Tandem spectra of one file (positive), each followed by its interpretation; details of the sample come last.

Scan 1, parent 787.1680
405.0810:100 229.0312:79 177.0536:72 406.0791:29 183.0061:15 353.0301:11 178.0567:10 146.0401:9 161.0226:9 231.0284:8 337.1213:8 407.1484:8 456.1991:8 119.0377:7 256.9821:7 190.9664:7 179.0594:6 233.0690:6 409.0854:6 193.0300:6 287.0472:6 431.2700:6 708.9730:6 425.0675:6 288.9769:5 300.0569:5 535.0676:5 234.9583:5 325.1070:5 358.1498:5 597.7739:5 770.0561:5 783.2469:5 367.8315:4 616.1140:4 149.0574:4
C34H36NaO20+; most likely C17H18O10 as [2M+Na]+. No structure assigned. Another ion of the same compound would help confirm this. Estimated probability 0.92. tR 3.1 min.
Assigned peaks: 149.0574: C7H10NaO2+ | 161.0226: C9H5O3+ | 177.0536: C10H9O3+ | 190.9664: CH3O11+ | 193.0300: C4H10NaO7+ | 229.0312: C7H10NaO7+ | 231.0284: C12H7O5+ | 288.9769: C7H6NaO11+

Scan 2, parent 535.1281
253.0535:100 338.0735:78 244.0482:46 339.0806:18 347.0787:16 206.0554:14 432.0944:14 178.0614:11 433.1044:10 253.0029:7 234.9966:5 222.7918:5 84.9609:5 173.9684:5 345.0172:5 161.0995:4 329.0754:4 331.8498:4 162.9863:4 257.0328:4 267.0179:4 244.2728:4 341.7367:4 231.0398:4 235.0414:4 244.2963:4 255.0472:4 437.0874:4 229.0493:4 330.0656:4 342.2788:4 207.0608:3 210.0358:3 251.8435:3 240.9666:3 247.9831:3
No annotation. tR 4.2 min.

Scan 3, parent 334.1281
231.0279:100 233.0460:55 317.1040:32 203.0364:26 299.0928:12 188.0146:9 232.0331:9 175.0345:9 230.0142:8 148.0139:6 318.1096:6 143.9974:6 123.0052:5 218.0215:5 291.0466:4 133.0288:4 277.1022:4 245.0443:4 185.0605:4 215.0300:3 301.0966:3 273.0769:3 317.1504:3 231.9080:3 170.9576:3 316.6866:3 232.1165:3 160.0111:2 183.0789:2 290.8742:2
The ion is C17H20NO6+. Class: Coumarins and derivatives. Estimated probability 1.00. tR 5.0 min.
Assigned peaks: 133.0288: C8H5O2+ | 231.0279: C12H7O5+ (C5H13NO lost) | 299.0928: C17H15O5+ (H2O + NH3 lost)

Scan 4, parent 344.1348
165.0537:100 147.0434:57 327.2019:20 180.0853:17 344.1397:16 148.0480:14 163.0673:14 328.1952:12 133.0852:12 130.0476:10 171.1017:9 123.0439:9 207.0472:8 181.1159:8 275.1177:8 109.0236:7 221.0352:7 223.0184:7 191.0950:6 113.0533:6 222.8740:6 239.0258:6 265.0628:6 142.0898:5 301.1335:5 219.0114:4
The ion is C15H22NO8+. Estimated probability 0.95. tR 1.5 min.
Assigned peaks: 123.0439: C7H7O2+ | 133.0852: C6H13O3+ | 147.0434: C9H7O2+ (C6H15NO6 lost) | 165.0537: C9H9O3+ (C6H13NO5 lost) | 171.1017: C9H15O3+ (C6H7NO5 lost) | 180.0853: C6H14NO5+ (C9H8O3 lost) | 219.0114: C7H7O8+ (C8H15N lost)

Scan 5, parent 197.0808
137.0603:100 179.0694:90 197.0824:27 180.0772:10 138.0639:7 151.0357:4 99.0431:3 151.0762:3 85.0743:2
C10H13O4+; most likely C10H12O4 as [M+H]+. No structure assigned. Estimated probability 0.98. tR 1.9 min.
Possible structures for C10H12O4 [M+H]+ (probability): 4Hydroxy3MEthoxyPhenylPropionic acid, COc1cc(CCC(=O)O)ccc1O 30% | COc1ccc(CCC(=O)O)cc1O 7% | not listed 63%
Assigned peaks: 137.0603: C8H9O2+ (C2H4O2 lost) | 179.0694: C10H11O3+ (H2O lost) | 197.0824: C10H13O4+ precursor

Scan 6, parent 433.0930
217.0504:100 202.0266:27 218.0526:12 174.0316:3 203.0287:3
The ion is C24H17O8+. Estimated probability 1.00. tR 4.3 min.
Assigned peaks: 217.0504: C12H9O4+

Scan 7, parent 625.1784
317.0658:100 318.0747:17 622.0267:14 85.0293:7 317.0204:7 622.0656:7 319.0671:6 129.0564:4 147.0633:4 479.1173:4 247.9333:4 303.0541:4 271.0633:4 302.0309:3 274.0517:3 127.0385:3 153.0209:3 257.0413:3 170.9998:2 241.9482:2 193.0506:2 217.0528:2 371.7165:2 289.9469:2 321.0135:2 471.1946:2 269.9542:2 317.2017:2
Level 3: C28H32O16 | [M+H]+ | isorhamnetin-3-O-rutinoside or isomer | COc1cc(-c2oc3cc(O)cc(O)c3c(=O)c2OC2OC(COC3OC(C)C(O)C(O)C3O)C(O)C(O)C2O)ccc1O The isomer Isorhamnetin 3-O-neohesperidoside (COc1cc(-c2oc3cc(O)cc(O)c3c(=O)c2OC2OC(CO)C(O)C(O)C2OC2OC(C)C(O)C(O)C2O)ccc1O) fits about as well. (Phenylpropanoids and polyketides > Flavonoids). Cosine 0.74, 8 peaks. tR 2.7 min.
Assigned peaks: 85.0293: C4H5O2+ | 127.0385: C6H7O3+ | 317.0658: C16H13O7+ | 319.0671: C12H15O10+ | 479.1173: C22H23O12+ (C6H10O4 lost)

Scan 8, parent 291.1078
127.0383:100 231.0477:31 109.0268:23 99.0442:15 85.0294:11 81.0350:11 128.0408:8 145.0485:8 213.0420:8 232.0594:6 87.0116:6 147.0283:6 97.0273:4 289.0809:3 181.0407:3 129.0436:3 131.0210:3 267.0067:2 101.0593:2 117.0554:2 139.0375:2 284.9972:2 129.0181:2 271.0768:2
The ion is C12H19O8+. Class: Organooxygen compounds. Estimated probability 1.00. tR 1.4 min.
Possible structures for C12H20O9 [M+H-H2O]+ (probability): CC(C)OC1OC(COC(=O)CC(=O)O)C(O)C(O)C1O (in silico) 18% | not listed 82%
Assigned peaks: 85.0294: C4H5O2+ | 97.0273: C5H5O2+ (C7H14O6 lost) | 99.0442: C5H7O2+ (C7H12O6 lost) | 109.0268: C6H5O2+ (C6H14O6 lost) | 127.0383: C6H7O3+ (C6H12O5 lost) | 145.0485: C6H9O4+ (C6H10O4 lost) | 147.0283: C5H7O5+ (C7H12O3 lost) | 231.0477: C9H11O7+ (C3H8O lost)

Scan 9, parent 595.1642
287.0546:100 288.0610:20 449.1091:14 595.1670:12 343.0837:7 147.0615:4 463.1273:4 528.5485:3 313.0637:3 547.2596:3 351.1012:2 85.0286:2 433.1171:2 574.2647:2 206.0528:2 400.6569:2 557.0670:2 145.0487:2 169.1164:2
The ion is C27H31O15+. Class: Flavonoids. Estimated probability 1.00. tR 2.5 min.
Assigned peaks: 287.0546: C15H11O6+ | 343.0837: C11H19O12+ | 449.1091: C21H21O11+ (C6H10O4 lost) | 595.1670: C27H31O15+ precursor

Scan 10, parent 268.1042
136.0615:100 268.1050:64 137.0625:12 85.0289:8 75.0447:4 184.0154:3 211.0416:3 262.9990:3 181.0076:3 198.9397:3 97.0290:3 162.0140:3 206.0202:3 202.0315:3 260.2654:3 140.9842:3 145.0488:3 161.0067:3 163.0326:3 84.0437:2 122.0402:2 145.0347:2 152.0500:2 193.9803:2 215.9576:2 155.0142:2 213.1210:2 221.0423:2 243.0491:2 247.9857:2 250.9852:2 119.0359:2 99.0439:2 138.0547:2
C10H14N5O4+; most likely C10H13N5O4 as [M+H]+. No structure assigned. Class: Purine nucleosides. Estimated probability 0.91. tR 0.6 min.
Possible structures for C10H13N5O4 [M+H]+ (probability): Adenosine, Nc1ncnc2c1ncn2C1OC(CO)C(O)C1O 7% | 2-(hydroxymethyl)-5-(2-imino-1H-purin-9-yl)oxolane-3,4-diol, N=c1nc2c(c[nH]1)ncn2C1OC(CO)C(O)C1O 4% | not listed 89%
Assigned peaks: 75.0447: C3H7O2+ (C7H7N5O2 lost) | 85.0289: C4H5O2+ (C6H9N5O2 lost) | 136.0615: C5H6N5+ (C5H8O4 lost) | 268.1050: C10H14N5O4+ precursor

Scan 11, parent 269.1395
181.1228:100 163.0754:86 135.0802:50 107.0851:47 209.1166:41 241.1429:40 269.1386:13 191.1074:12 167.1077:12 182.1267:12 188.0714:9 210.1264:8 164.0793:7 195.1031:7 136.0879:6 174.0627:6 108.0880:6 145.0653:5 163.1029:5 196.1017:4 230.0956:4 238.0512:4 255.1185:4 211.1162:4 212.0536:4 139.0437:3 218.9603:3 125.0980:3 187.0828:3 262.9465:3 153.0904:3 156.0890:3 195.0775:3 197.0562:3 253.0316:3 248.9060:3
The ion is C14H21O5+. Estimated probability 1.00. tR 5.7 min.
Assigned peaks: 107.0851: C8H11+ (C6H10O5 lost) | 135.0802: C9H11O+ (C5H10O4 lost) | 145.0653: C10H9O+ (C4H12O4 lost) | 163.0754: C10H11O2+ (C4H10O3 lost) | 181.1228: C11H17O2+ (C3H4O3 lost) | 191.1074: C12H15O2+ (C2H6O3 lost) | 209.1166: C12H17O3+ (C2H4O2 lost) | 241.1429: C13H21O4+ (CO lost) | 269.1386: C14H21O5+ precursor

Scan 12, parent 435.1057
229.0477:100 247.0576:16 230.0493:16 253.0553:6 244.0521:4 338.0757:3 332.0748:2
The ion is C22H20NaO8+. Estimated probability 0.99. tR 4.2 min.

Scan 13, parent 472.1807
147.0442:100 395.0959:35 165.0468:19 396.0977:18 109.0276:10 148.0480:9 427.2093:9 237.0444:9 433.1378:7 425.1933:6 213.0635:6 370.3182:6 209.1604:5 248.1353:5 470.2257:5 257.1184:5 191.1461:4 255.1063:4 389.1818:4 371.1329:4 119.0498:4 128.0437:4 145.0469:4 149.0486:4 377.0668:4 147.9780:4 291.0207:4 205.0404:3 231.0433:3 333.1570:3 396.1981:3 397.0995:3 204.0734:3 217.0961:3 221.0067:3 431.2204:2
The ion is C21H30NO11+. Another ion of the same compound would help confirm this. Estimated probability 0.92. tR 3.0 min.
Assigned peaks: 109.0276: C6H5O2+ | 119.0498: C8H7O+ | 147.0442: C9H7O2+ | 255.1063: C9H19O8+ | 371.1329: C17H23O9+ (C4H7NO2 lost) | 395.0959: C18H19O10+ (C3H11NO lost)

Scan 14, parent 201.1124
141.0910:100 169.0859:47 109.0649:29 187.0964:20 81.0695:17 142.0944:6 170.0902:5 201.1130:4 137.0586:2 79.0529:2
C10H17O4+; most likely C10H16O4 as [M+H]+. No structure assigned. Estimated probability 0.99. tR 4.6 min.
Possible structures for C10H16O4 [M+H]+ (probability): dimethyl cyclohexanedicarboxylate, COC(=O)C1CCC(C(=O)OC)CC1 21% | dimethyl cyclohexane-1,1-dicarboxylate, COC(=O)C1(C(=O)OC)CCCCC1 8% | dimethyl (1R,2R)-cyclohexane-1,2-dicarboxylate, COC(=O)C1CCCCC1C(=O)OC 4% | dimethyl 3-methylcyclopentane-1,1-dicarboxylate, COC(=O)C1(C(=O)OC)CCC(C)C1 4% | not listed 63%
Assigned peaks: 81.0695: C6H9+ (C4H8O4 lost) | 109.0649: C7H9O+ (C3H8O3 lost) | 141.0910: C8H13O2+ (C2H4O2 lost) | 169.0859: C9H13O3+ (CH4O lost) | 187.0964: C9H15O4+ (CH2 lost) | 201.1130: C10H17O4+ precursor

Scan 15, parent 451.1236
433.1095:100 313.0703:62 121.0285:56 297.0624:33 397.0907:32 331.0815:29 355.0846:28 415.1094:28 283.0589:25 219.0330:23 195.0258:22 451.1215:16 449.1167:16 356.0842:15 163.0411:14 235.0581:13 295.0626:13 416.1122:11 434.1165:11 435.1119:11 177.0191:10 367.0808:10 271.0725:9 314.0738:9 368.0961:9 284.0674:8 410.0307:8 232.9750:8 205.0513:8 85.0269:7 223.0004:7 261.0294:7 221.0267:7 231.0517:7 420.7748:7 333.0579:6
C21H23O11+; most likely C21H22O11 as [M+H]+. No structure assigned. Estimated probability 0.95. tR 1.9 min.
Possible structures for C21H22O11 [M+H]+ (probability): 6C-glucosyl-2-hydroxynaringenin, O=C(CC(=O)c1c(O)cc(O)c(C2OC(CO)C(O)C(O)C2O)c1O)c1ccc(O)cc1 41% | O=C1CC(O)(c2ccc(O)cc2)Oc2c1c(O)cc(O)c2C1OC(CO)C(O)C(O)C1O 8% | not listed 51%
Assigned peaks: 85.0269: C4H5O2+ | 121.0285: C7H5O2+ | 177.0191: C9H5O4+ | 219.0330: C4H11O10+ | 221.0267: C7H9O8+ | 235.0581: C12H11O5+ | 271.0725: C19H11O2+ (C2H12O9 lost) | 283.0589: C16H11O5+ (C5H12O6 lost) | 295.0626: C10H15O10+ (C11H8O lost) | 313.0703: C17H13O6+ (C4H10O5 lost) | 331.0815: C17H15O7+ (C4H8O4 lost) | 333.0579: C16H13O8+ (C5H10O3 lost) | 367.0808: C20H15O7+ (CH8O4 lost) | 397.0907: C21H17O8+ (3 H2O lost) | 433.1095: C21H21O10+ (H2O lost)

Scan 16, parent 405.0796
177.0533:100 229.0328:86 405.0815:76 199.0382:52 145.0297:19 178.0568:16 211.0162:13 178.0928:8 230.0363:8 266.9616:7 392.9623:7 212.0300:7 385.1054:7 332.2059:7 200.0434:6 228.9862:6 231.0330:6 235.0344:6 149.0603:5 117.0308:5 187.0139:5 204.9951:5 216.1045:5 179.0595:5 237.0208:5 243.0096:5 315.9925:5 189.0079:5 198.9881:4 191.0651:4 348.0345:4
C17H18NaO10+; most likely C17H18O10 as [M+Na]+. No structure assigned. Estimated probability 0.96. tR 3.1 min.
Possible structures for C17H18O10 [M+Na]+ (probability): COC(=O)C(O)C1OC(=O)C(O)C1OC(=O)C=Cc1ccc(O)c(OC)c1 21% | COC(=O)C(CC(=O)O)C(OC(=O)C=Cc1ccc(O)c(OC)c1)C(=O)O (in silico) 9% | COC(=O)C(OC(=O)C=Cc1ccc(O)c(OC)c1)C(CC(=O)O)C(=O)O (in silico) 3% | not listed 67%
Assigned peaks: 117.0308: C6H6NaO+ | 149.0603: C9H9O2+ | 177.0533: C10H9O3+ | 199.0382: C12H7O3+ | 204.9951: C4H6NaO8+ | 231.0330: C5H11O10+ (C12H7Na lost) | 235.0344: C13H8NaO3+ (C4H10O7 lost) | 237.0208: C5H10NaO9+ (C12H8O lost) | 243.0096: C7H8NaO8+ (C10H10O2 lost) | 405.0815: C17H18NaO10+ precursor

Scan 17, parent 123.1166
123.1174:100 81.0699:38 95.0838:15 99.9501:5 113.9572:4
The ion is C9H15+. Estimated probability 1.00. tR 5.3 min.
Assigned peaks: 81.0699: C6H9+ (C3H6 lost) | 123.1174: C9H15+ precursor

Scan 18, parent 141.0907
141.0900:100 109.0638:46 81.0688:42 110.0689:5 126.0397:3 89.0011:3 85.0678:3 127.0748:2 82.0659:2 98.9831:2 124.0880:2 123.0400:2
The ion is C8H13O2+. Estimated probability 1.00. tR 4.6 min.
Assigned peaks: 81.0688: C6H9+ (C2H4O2 lost) | 109.0638: C7H9O+ (CH4O lost) | 127.0748: C7H11O2+ (CH2 lost) | 141.0900: C8H13O2+ precursor

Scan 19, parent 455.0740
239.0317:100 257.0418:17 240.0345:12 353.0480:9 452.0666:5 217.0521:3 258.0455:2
The ion is C24H16NaO8+. Class: Coumarins and derivatives. Estimated probability 0.99. tR 4.4 min.

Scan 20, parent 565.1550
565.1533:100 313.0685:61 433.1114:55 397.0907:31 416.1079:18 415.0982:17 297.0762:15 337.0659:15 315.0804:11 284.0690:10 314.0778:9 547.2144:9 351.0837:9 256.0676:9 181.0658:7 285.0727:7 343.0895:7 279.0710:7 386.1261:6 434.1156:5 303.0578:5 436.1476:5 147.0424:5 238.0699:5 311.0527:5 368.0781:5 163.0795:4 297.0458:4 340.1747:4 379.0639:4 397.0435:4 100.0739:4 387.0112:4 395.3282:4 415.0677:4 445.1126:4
C26H29O14+; most likely C26H28O14 as [M+H]+. No structure assigned. Estimated probability 0.99. tR 2.3 min.
Assigned peaks: 147.0424: C9H7O2+ | 181.0658: C13H9O+ | 279.0710: C10H15O9+ | 285.0727: C16H13O5+ | 297.0458: C9H13O11+ | 297.0762: C17H13O5+ | 311.0527: C17H11O6+ | 313.0685: C17H13O6+ | 351.0837: C20H15O6+ | 379.0639: C17H15O10+ (C9H14O4 lost) | 397.0907: C21H17O8+ (C5H12O6 lost) | 415.0677: C20H15O10+ (C6H14O4 lost) | 415.0982: C21H19O9+ (C5H10O5 lost) | 433.1114: C21H21O10+ (C5H8O4 lost) | 445.1126: C22H21O10+ (C4H8O4 lost) | 565.1533: C26H29O14+ precursor

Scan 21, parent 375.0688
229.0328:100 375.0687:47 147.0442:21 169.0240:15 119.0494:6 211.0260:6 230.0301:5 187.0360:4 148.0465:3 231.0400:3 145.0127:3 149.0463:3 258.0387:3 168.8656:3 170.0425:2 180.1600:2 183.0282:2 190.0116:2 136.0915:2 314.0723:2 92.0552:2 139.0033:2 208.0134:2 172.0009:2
C16H16NaO9+; most likely C16H16O9 as [M+Na]+. No structure assigned. Estimated probability 0.95. tR 2.9 min.
Possible structures for C16H16O9 [M+Na]+ (probability): COC(=O)C(CC(=O)O)C(OC(=O)C=Cc1ccc(O)cc1)C(=O)O (in silico) 10% | COC(=O)CC(C(=O)O)C(OC(=O)C=Cc1ccc(O)cc1)C(=O)O 9% | not listed 81%
Assigned peaks: 119.0494: C8H7O+ | 147.0442: C9H7O2+ | 187.0360: C9H8NaO3+ (C7H8O6 lost) | 375.0687: C16H16NaO9+ precursor

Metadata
Organism: Citrus medica
MS platform: maXis 4G
This injection: material: leaf; extract: ethanol; strain: Citron
Study: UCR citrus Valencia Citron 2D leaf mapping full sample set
